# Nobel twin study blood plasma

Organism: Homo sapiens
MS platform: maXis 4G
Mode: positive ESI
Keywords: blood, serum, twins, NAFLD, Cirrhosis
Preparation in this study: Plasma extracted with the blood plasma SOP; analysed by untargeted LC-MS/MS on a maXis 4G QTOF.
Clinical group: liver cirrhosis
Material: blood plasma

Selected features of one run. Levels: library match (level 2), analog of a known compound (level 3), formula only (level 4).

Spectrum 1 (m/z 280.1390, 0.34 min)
**large [50-100%]** 262.1290 [C11H20NO6+ loss of H2O]
**medium [15-50%]** 118.0865 [C5H12NO2+ loss of C6H10O5] 216.1234 [C10H18NO4+ loss of CH2O2 + H2O] 244.1179 [C11H18NO5+ loss of 2 H2O] 280.1390 [C11H22NO7+ (precursor)]
**small [0-15%]** 85.0265 112.0375 113.0208 114.0911 126.0933 127.0380 [C6H7O3+ loss of C5H15NO4] 130.0858 [C6H12NO2+ loss of C5H10O5] 150.0580 154.0848 160.0986 161.0687 180.1034 191.0187 198.1119 [C10H16NO3+ loss of CH6O4] 217.1252 234.1367 234.9871 245.1163 263.1337
Annotation: Likely formula C11H21NO7 ([M+H]+, ion C11H22NO7+). Class: Carboxylic acids and derivatives.
Chance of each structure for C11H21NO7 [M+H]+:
  N-(1-Deoxy-1-fructosyl)valine, CC(C)C(NCC1(O)OC(CO)C(O)C1O)C(=O)O: 15%
  CC(C)C(NCC(=O)C(O)C(O)C(O)CO)C(=O)O: 8%
  N-(1-deoxy-fructopyranos-1-yl)-valine betaine, CC(C)C(NCC1(O)OCC(O)C(O)C1O)C(=O)O: 7%
  other: 70%

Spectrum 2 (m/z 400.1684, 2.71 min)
**large [50-100%]** 221.1070 [C15H13N2+ loss of C6H13NO3S] 400.1698 [C21H26N3O3S+ (precursor)]
**medium [15-50%]** 352.2007 [C21H26N3O2+ loss of OS]
**small [0-15%]** 158.1175 [C8H16NO2+] 179.0662 222.1096 247.1238 248.1212 269.0723 270.0780 295.0874 353.2035
Annotation: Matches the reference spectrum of Quetiapine Sulfoxide. Formula C21H25N3O3S, ion [M+H]+, structure [O-][S+]1c2ccccc2N=C(N2CCN(CCOCCO)CC2)c2ccccc21. Regioisomers cannot be ruled out by MS2. Belongs to Benzothiazepines.

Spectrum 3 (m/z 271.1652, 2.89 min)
**large [50-100%]** 130.0488 [C5H8NO3+ loss of C8H15NO] 147.0795 [C10H11O+ loss of C3H12N2O3]
**medium [15-50%]** 97.1006 [C7H13+ loss of C6H10N2O4] 101.0704 [C4H9N2O+ loss of C9H14O3] 125.0905 129.0625 139.0701 [C3H11N2O4+ loss of C10H12] 271.1693
**small [0-15%]** 102.0726 116.9812 126.9492 128.9751 129.8391 131.0551 131.0731 142.1264 148.0804 149.1844 152.9954 160.9080 174.0517 181.1188 [C6H17N2O4+ loss of C7H6] 185.1165 [C10H17O3+ loss of C3H6N2O] 193.0499 193.0861 [C11H13O3+ loss of C2H10N2O] 204.0190 211.1636 225.0439 243.0587 253.1549 [C13H21N2O3+ loss of H2O] 255.1552 263.0833
Annotation: Ion formula C13H23N2O4+; adduct and structure open. Class: Carboxylic acids and derivatives.

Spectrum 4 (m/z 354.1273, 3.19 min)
**large [50-100%]** 354.1272 [C19H20N3O2S+ (precursor)]
**medium [15-50%]** 210.0367 [C13H8NS+ loss of C6H12N2O2] 253.0791 [C15H13N2S+ loss of C4H7NO2]
**small [0-15%]** 84.0811 [C5H10N+] 183.0244 184.0305 201.0384 209.0286 [C13H7NS+•] 211.0394 212.0350 219.0953 221.1069 [C15H13N2+ loss of C4H7NO2S] 247.1230 [C17H15N2+ loss of C2H5NO2S] 248.1296 254.0825 255.0692 267.0908 279.0956 [C17H15N2S+ loss of C2H5NO2] 280.0964 310.1474
Annotation: Likely formula C19H19N3O2S ([M+H]+, ion C19H20N3O2S+). Class: Benzothiazepines.
Chance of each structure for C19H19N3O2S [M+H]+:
  O=C(O)CN1CCN(C2=Nc3ccccc3Sc3ccccc32)CC1 (in silico): 21%
  other: 79%

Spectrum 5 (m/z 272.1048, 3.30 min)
**large [50-100%]** 182.0365 [C9H9ClNO+ loss of C4H10O2] 254.0943 [C13H17ClNO2+ loss of H2O]
**medium [15-50%]** 140.0257 [C7H7ClN+ loss of C6H12O3] 164.0260 255.1042 256.0900
**small [0-15%]** 84.9509 88.0753 [C4H10NO+ loss of C9H9ClO2] 96.0893 99.9818 119.0782 141.1289 142.0212 147.0650 147.1222 148.0730 165.0298 165.0582 166.0205 174.9541 181.9758 183.0388 184.0340 193.1283 211.0987 229.0782 231.0364 235.1310 237.0321 249.0661 255.1582 255.2991 272.1058 [C13H19ClNO3+ (precursor)]
Annotation: Likely formula C13H18ClNO3 ([M+H]+, ion C13H19ClNO3+).

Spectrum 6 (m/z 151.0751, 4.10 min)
**large [50-100%]** 107.0855 [C8H11+ loss of CO2] 151.0772
**medium [15-50%]** 91.0558
**small [0-15%]** 79.0560 92.0580 96.0465 105.0700 [C8H9+ loss of CH2O2] 111.0809 119.0202 119.0589 131.9276 131.9766 133.0644 [C9H9O+ loss of H2O] 133.9924
Annotation: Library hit: Hydrocinnamic acid; C9H10O2; [M+H]+; O=C(O)CCc1ccccc1. Ambiguous: 3,4-Dimethylbenzoic acid (Cc1ccc(C(=O)O)cc1C) fits too. (Phenylpropanoids and polyketides > Phenylpropanoic acids)

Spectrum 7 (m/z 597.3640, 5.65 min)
**large [50-100%]** 180.1016 [C10H14NO2+]
**medium [15-50%]** 305.1882 [C20H23N3+•]
**small [0-15%]** 181.1050 303.1698 304.1727 306.1953 [C20H24N3+] 470.2787 595.3467 597.3614 [C33H49N4O6+ (precursor)]
Annotation: Likely formula C33H48N4O6 ([M+H]+, ion C33H49N4O6+). Class: Tetrapyrroles and derivatives.
Chance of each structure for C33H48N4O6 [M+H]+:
  Stercobilinogen, CCC1C(=O)NC(Cc2[nH]c(Cc3[nH]c(CC4NC(=O)C(C)C4CC)c(C)c3CCC(=O)O)c(CCC(=O)O)c2C)C1C: 62%
  other: 38%

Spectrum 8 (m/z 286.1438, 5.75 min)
**large [50-100%]** 201.0550 [C12H9O3+ loss of C5H11N] 286.1432 [C17H20NO3+ (precursor)]
**medium [15-50%]** 135.0445 [C8H7O2+ loss of C9H13NO]
**small [0-15%]** 115.0538 [C9H7+ loss of C8H13NO3] 136.0458 143.0493 [C10H7O+ loss of C7H13NO2] 144.0559 159.0416 171.0432 [C11H7O2+ loss of C6H13NO] 172.0497 173.0609 202.0585
Annotation: Ion formula C17H20NO3+; adduct and structure open. Class: Benzodioxoles.

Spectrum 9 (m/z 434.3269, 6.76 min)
**large [50-100%]** 416.3139 [C26H42NO3+ loss of H2O]
**medium [15-50%]** 135.1161 [C10H15+] 213.1650 397.2290 417.3233 [C26H43NO3+•]
**small [0-15%]** 104.1066 [C5H14NO+] 133.1055 147.0768 150.1365 152.0122 161.1342 163.1478 [C12H19+] 165.1653 191.1441 197.1332 201.1669 206.9267 240.1555 241.1980 250.1647 252.1673 259.0506 278.2259 281.1330 323.2774 324.2237 324.2808 [C24H36+•] 337.1185 342.1342 343.2847 [C20H39O4+ loss of C6H5N] 353.1725 375.1065 376.1908 405.1072 412.0151 418.3206
Annotation: Ion formula C26H44NO4+; adduct and structure open.
Chance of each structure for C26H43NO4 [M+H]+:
  Glycolithocholic acid, CC(CCC(=O)NCC(=O)O)C1CCC2C3CCC4CC(O)CCC4(C)C3CCC12C: 10%
  other: 90%

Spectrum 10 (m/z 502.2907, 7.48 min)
**large [50-100%]** 459.2481 [C21H41NaO7P+ loss of C2H5N] 502.2920 [C23H46NNaO7P+ (precursor)]
**medium [15-50%]** 339.2891 [C21H39O3+ loss of C2H7NNaO4P] 460.2551
**small [0-15%]** 117.1138 120.9498 120.9661 136.9293 140.0570 149.1307 155.1088 161.9626 164.0011 176.9931 184.0735 192.9530 195.0031 [C3H9NaO6P+] 197.0076 245.2296 245.9487 248.1739 324.1896 340.1956 340.2939 341.1177 363.2898 441.1779 441.2393 442.2426 457.2049 461.2480 475.2099 480.3387 484.2730 499.8045 500.2906
Annotation: Likely formula C23H46NO7P ([M+Na]+, ion C23H46NNaO7P+). Class: Glycerophospholipids.

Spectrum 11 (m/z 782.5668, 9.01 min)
**large [50-100%]** 146.9820 [C2H5NaO4P+] 184.0735 782.5650 [C42H82NNaO8P+ (precursor)]
**medium [15-50%]** 577.5199 599.5021 [C39H67O4+ loss of C3H15NNaO4P]
**small [0-15%]** 86.0961 [C5H12N+] 95.0841 96.0216 147.9857 164.9924 [C2H7NaO5P+] 186.0782 265.2563 293.1525 354.0341 404.8983 413.8154 441.2351 449.3185 461.3254 467.2523 478.3292 502.3511 505.3461 509.3196 521.3129 523.3318 525.3299 578.5267 579.5197 597.4936 598.4839 600.4630 600.5153 723.4871 724.5013 780.5532
Annotation: Lipid PC 34:1 (C42H82NO8P, [M+Na]+); chains and positions are not fixed.

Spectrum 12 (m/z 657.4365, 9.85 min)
**large [50-100%]** 163.1114 [C11H15O+] 184.0727 [C9H12O4+•] 259.1694 [C17H23O2+] 267.1218 [C14H19O5+] 323.1857 [C18H27O5+] 489.2503
**medium [15-50%]** 149.0596 [C9H9O2+] 219.1750 324.1886 415.1752 [C23H27O7+] 433.1840 [C23H29O8+] 471.2366 [C27H35O7+ loss of C12H26O] 527.3022 528.3012 545.3109 [C31H45O8+ loss of C8H16] 546.3182 [C31H46O8+•]
**small [0-15%]** 107.0497 124.9981 147.0813 159.0786 164.1161 188.0849 203.1110 203.1409 260.1724 268.1239 325.1940 379.2462 [C22H35O5+] 380.2522 416.1811 434.1887 435.1904 472.2440 [C27H36O7+•] 489.1904 490.2524 583.3623 [C35H51O7+ loss of C4H10O]
Annotation: Best formula C39H60O8 as [M+H]+; not identified further.

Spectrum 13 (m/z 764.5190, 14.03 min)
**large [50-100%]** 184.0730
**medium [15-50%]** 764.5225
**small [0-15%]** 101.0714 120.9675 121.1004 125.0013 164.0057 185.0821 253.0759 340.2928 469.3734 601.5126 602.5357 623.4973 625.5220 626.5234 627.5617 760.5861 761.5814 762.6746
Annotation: Ion formula C41H76NNaO8P+; adduct and structure open. Class: Glycerophospholipids. This ion alone may not settle the call.

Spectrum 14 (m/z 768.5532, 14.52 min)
**large [50-100%]** 101.0702 184.0748 [C12H10NO+] 768.5533 [C43H79NO8P+ (precursor)]
**medium [15-50%]** 86.0952 627.5331 [C41H71O4+ loss of C2H8NO4P]
**small [0-15%]** 102.0740 110.0697 115.0765 119.0859 120.9680 [C2H2O4P+] 122.1058 129.0710 135.1148 146.9809 164.0051 185.9915 226.9568 263.9714 495.2766 542.4977 558.1979 598.1688 623.5191 625.5120 626.5322 628.5294 [C40H70NO4+ loss of C3H9O4P] 629.5530 666.4778 692.5111 725.5573 726.5668 745.4725 751.5931 765.5188 766.5417 766.5681
Annotation: Ion formula C43H79NO8P+; adduct and structure open. Class: Glycerophospholipids.
